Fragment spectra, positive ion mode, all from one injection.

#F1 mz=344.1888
57.0704 (152, C4H9+), 71.0858 (157, C5H11+), 77.0058 (150, C2H5OS+), 81.0700 (342, C6H9+), 93.0700 (139, C7H9+), 94.0321 (145, C2H8NOS+), 95.0856 (312, C7H11+), 96.0444 (239, C5H6NO+), 109.1011 (127, C8H13+), 121.1012 (127, C9H13+), 133.1007 (137, C10H13+), 135.1170 (298, C10H15+), 147.1168 (256, C11H15+), 149.1325 (141, C11H17+), 155.1431 (360, C10H19O+), 222.1854 (802, C14H24NO+), 223.1693 (347, C14H23O2+), 239.1463 (383, C14H23OS+), 240.1957 (461, C14H26NO2+), 258.1519 (154, C13H24NO2S+ (C4H6O2 lost)), 280.1718 (157, C16H26NOS+ (CH2O2 + H2O lost)), 344.1893 (999, precursor)
What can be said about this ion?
Likely formula C17H29NO4S ([M+H]+, ion C17H30NO4S+). Likely class: Carboxylic acids and derivatives. Estimated probability 0.75. tR 4.8 min.

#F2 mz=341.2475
81.0700 (136, C6H9+), 93.0699 (94, C7H9+), 95.0855 (154, C7H11+), 105.0699 (210, C8H9+), 107.0856 (162, C8H11+), 109.1013 (105, C8H13+), 119.0856 (113, C9H11+), 121.1012 (120, C9H13+), 131.0856 (165, C10H11+), 133.1013 (156, C10H13+), 135.1168 (120, C10H15+), 143.0854 (104, C11H11+), 145.1011 (325, C11H13+), 147.1167 (211, C11H15+), 159.1170 (162, C12H15+), 171.1167 (102, C13H15+), 182.0966 (95), 185.1325 (154, C14H17+), 199.1480 (188, C15H19+), 213.1635 (119, C16H21+), 323.2366 (168, C23H31O+ (H2O lost)), 341.2474 (999, precursor)
What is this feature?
Ion formula C23H33O2+; adduct and structure open. Likely class: Steroids and steroid derivatives. Estimated probability 0.99. tR 4.8 min.

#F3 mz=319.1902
81.0700 (142, C6H9+), 93.0699 (117, C7H9+), 95.0855 (140, C7H11+), 107.0856 (99, C8H11+), 125.0960 (114, C8H13O+), 135.0803 (138, C9H11O+), 149.0964 (196, C10H13O+), 151.0753 (171, C9H11O2+), 163.0754 (137, C10H11O2+), 165.0910 (999, C10H13O2+), 175.0756 (98, C11H11O2+), 177.0908 (175, C11H13O2+), 189.0910 (153, C12H13O2+), 191.1071 (127, C12H15O2+), 203.1067 (422, C13H15O2+), 219.1022 (107, C13H15O3+), 259.1323 (176, C16H19O3+ (C3H8O lost)), 277.1410 (245), 283.1692 (267, C19H23O2+ (2 H2O lost)), 301.1795 (295, C19H25O3+ (H2O lost)), 301.2151 (155), 319.1900 (311, precursor)
Which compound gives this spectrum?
Ion formula C19H27O4+; adduct and structure open. Estimated probability 1.00. tR 4.8 min.

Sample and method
Organism or sample type: Homo sapiens
Mass spectrometer: Q Exactive
Preparation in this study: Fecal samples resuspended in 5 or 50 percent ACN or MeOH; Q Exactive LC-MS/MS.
Run details: material: feces; extract: 5% methanol
Data set: Fecal characterization test dataset
MassIVE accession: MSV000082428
